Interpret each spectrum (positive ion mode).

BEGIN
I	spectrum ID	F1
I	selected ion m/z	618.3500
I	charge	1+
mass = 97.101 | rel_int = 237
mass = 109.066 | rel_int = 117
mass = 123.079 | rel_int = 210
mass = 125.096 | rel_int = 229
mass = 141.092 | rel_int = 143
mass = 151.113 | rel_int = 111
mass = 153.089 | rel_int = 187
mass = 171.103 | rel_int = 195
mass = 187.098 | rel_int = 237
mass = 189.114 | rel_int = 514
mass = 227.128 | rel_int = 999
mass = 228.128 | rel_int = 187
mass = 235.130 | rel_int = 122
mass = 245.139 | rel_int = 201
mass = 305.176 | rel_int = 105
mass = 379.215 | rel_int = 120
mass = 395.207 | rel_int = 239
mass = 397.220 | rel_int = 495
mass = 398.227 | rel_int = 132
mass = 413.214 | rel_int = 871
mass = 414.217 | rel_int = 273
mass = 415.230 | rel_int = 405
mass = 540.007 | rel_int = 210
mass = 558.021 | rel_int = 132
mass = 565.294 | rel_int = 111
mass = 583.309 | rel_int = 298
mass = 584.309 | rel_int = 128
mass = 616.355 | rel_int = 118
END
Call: The ion is C30H52NO12+. Retention 306 s.
Fragment ions: 97.101 = C7H13+; 123.079 = C8H11O+; 125.096 = C8H13O+; 141.092 = C8H13O2+; 171.103 = C9H15O3+; 187.098 = C12H13NO+•; 189.114 = C12H15NO+•; 227.128 = C12H19O4+; 245.139 = C12H21O5+; 305.176 = C18H25O4+; 395.207 = C21H31O7+; 397.220 = C21H33O7+; 415.230 = C21H35O8+; 583.309 = C30H47O11+ (H2O + NH3 lost); 584.309 = C29H46NO11+ (CH6O lost)

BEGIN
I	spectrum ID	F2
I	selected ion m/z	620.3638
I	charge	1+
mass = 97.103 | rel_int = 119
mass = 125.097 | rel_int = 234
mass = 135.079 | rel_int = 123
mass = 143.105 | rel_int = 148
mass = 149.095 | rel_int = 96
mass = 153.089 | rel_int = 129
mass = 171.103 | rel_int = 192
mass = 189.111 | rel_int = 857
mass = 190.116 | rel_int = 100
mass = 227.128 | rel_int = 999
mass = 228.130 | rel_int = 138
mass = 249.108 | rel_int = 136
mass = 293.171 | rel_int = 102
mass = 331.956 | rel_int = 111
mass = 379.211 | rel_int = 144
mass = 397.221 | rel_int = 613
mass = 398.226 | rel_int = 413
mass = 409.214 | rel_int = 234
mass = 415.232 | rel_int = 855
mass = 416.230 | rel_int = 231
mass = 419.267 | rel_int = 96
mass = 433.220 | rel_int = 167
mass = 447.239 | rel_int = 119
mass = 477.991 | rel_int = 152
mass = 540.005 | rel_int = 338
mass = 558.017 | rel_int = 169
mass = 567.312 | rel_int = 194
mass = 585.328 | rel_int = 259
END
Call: The ion is C30H54NO12+. Retention 318 s.
Fragment ions: 171.103 = C12H13N+•; 189.111 = C9H17O4+; 227.128 = C12H19O4+; 397.221 = C21H33O7+; 415.232 = C21H35O8+; 416.230 = C20H34NO8+; 419.267 = C21H39O8+; 585.328 = C30H49O11+ (H2O + NH3 lost)

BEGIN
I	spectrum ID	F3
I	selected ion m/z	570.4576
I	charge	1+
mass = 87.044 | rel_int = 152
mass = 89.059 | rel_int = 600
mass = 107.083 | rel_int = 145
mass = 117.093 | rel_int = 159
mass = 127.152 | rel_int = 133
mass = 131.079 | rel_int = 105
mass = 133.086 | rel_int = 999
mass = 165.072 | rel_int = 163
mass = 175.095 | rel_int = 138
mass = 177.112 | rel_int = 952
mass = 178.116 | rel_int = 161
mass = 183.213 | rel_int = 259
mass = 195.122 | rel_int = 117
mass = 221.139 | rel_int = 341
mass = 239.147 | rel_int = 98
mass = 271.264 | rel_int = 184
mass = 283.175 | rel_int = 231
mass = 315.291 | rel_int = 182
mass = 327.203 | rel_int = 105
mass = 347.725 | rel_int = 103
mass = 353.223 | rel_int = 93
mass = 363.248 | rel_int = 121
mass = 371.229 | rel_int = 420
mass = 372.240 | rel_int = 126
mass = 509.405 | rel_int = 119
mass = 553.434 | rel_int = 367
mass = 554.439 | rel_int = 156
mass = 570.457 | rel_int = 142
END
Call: C29H64NO9+; most likely C29H60O9 as [M+NH4]+. No structure assigned. Likely class: Organooxygen compounds. Retention 401 s.
Candidates for C29H60O9 [M+NH4]+, with the chance of each: 0.10 CCCCCCCCCCCCCOCCOCCOCCOCCOCCOCCOCCOCCO; 0.03 CC(C)CCCCCCCCCCOCCOCCOCCOCCOCCOCCOCCOCCO; 0.87 not listed
Fragment ions: 87.044 = C4H7O2+; 89.059 = C4H9O2+; 133.086 = C6H13O3+; 177.112 = C8H17O4+; 195.122 = C8H19O5+; 221.139 = C10H21O5+; 271.264 = C17H35O2+; 283.175 = C12H27O7+; 327.203 = C14H31O8+; 371.229 = C16H35O9+; 509.405 = C27H57O8+ (C2H7NO lost); 553.434 = C29H61O9+ (NH3 lost); 570.457 = C29H64NO9+ (precursor)

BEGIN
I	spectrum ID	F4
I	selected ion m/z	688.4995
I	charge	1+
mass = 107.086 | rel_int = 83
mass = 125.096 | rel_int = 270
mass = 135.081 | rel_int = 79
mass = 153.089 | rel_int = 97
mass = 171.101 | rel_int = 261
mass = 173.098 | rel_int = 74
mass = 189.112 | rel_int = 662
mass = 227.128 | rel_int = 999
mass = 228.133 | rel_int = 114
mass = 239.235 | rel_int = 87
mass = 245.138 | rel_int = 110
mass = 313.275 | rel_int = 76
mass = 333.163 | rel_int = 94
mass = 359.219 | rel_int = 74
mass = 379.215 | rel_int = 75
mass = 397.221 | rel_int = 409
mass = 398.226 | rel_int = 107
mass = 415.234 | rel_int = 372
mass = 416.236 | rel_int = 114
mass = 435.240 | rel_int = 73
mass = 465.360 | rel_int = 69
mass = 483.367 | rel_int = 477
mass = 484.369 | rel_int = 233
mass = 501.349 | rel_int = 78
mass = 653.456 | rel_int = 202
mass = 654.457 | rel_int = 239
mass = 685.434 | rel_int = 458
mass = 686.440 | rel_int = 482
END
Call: The ion is C37H70NO10+. Likely class: Glycerolipids. Retention 492 s.
Fragment ions: 107.086 = C8H11+; 125.096 = C8H13O+; 135.081 = C9H11O+; 171.101 = C9H15O3+; 189.112 = C9H17O4+; 227.128 = C12H19O4+; 245.138 = C12H21O5+; 313.275 = C19H37O3+; 415.234 = C21H35O8+; 465.360 = C28H49O5+; 483.367 = C28H51O6+; 654.457 = C36H64NO9+ (CH6O lost)

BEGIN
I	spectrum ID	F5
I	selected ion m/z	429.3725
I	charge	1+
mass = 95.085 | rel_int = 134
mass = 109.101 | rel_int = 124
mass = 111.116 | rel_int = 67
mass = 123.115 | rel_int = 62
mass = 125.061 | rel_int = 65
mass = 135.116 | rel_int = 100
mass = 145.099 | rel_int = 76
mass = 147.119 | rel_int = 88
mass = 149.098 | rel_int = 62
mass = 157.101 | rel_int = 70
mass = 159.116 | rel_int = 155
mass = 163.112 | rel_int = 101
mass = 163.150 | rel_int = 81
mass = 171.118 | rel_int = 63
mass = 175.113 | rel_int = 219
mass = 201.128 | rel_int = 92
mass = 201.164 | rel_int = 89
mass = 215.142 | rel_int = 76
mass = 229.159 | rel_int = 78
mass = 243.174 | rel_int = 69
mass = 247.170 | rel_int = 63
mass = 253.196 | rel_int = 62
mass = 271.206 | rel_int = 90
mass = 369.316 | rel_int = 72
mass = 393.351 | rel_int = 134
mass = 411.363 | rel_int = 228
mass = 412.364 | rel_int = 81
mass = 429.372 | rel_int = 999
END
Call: C29H49O2+; most likely C29H48O2 as [M+H]+. No structure assigned. Likely class: Steroids and steroid derivatives. Retention 509 s.
Candidates for C29H48O2 [M+H]+, with the chance of each: 0.23 CCC(CCC(C)C1CCC2C3C(=O)C=C4CC(O)CCC4(C)C3CCC12C)C(C)C; 0.10 6alpha-hydroxystigmast-4-en-3-one, CCC(CCC(C)C1CCC2C3CC(O)C4=CC(=O)CCC4(C)C3CCC12C)C(C)C; 0.05 CCC(CCC(C)C1CCC2C3C(C=O)=C4CC(O)CCC4(C)C3CCC12C)C(C)C; 0.62 not listed
Fragment ions: 95.085 = C7H11+; 109.101 = C8H13+; 111.116 = C8H15+; 135.116 = C10H15+; 157.101 = C12H13+; 159.116 = C12H15+; 163.112 = C11H15O+; 171.118 = C13H15+; 175.113 = C12H15O+; 201.128 = C14H17O+; 201.164 = C15H21+; 215.142 = C15H19O+; 229.159 = C16H21O+; 243.174 = C17H23O+; 247.170 = C16H23O2+; 271.206 = C19H27O+; 369.316 = C26H41O+ (C3H8O lost); 393.351 = C29H45+ (2 H2O lost); 411.363 = C29H47O+ (H2O lost); 429.372 = C29H49O2+ (precursor)

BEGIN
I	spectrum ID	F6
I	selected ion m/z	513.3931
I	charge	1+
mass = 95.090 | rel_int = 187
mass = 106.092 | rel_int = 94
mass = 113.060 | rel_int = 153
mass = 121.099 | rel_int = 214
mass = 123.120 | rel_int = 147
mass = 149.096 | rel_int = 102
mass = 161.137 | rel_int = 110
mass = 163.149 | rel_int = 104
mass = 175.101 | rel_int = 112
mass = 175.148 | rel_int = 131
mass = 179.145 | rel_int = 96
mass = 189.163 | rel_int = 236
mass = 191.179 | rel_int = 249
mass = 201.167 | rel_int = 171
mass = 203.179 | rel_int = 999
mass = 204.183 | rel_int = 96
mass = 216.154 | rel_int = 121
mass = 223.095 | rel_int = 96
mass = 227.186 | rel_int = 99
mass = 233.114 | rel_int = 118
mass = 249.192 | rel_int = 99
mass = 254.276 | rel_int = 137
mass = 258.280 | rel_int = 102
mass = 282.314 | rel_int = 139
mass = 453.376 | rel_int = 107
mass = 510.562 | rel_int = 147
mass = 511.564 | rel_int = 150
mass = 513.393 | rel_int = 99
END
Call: The ion is C33H53O4+. Likely class: Prenol lipids. Retention 532 s.
Fragment ions: 113.060 = C6H9O2+; 149.096 = C10H13O+; 163.149 = C12H19+; 175.148 = C13H19+; 189.163 = C14H21+; 191.179 = C14H23+; 203.179 = C15H23+; 513.393 = C33H53O4+ (precursor)

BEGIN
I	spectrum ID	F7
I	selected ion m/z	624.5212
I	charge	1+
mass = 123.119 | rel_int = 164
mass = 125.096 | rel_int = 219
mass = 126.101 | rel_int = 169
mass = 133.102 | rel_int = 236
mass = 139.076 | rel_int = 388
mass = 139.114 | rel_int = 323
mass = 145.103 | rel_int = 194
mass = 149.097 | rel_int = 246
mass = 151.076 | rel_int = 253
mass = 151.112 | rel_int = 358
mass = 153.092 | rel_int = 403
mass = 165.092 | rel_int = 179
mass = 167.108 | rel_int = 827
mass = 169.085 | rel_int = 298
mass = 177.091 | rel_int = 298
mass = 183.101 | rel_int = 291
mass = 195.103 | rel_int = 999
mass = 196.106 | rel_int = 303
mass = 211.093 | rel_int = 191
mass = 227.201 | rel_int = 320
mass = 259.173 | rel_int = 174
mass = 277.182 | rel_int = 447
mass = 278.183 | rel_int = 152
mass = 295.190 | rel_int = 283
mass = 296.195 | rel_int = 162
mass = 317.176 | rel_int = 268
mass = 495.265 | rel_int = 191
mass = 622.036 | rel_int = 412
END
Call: The ion is C37H70NO6+. Likely class: Fatty Acyls. Retention 565 s.
Fragment ions: 125.096 = C8H13O+; 139.076 = C8H11O2+; 151.076 = C9H11O2+; 151.112 = C10H15O+; 165.092 = C10H13O2+; 167.108 = C10H15O2+; 169.085 = C9H13O3+; 177.091 = C11H13O2+; 183.101 = C10H15O3+; 195.103 = C14H13N+•; 227.201 = C14H27O2+; 277.182 = C17H25O3+; 295.190 = C17H27O4+; 317.176 = C19H25O4+

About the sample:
Organism: Homo sapiens
Instrument: maXis
Study design: Skin swab metabolomics from transplant recipients on immunosuppressant therapy. Swabs were taken from face, hand and axilla at two visits (clinic ). The design supports comparing body sites within the same subjects.
Sample metadata: time: lab visit; side: Left; treatment: immunosuppressant therapy after organ transplant; extract: methanol 100%; method: reverse phase C18, ESI positive, maXis Impact HD; material: face skin swab; clinical group: transplant recipients, chronic illness
Project: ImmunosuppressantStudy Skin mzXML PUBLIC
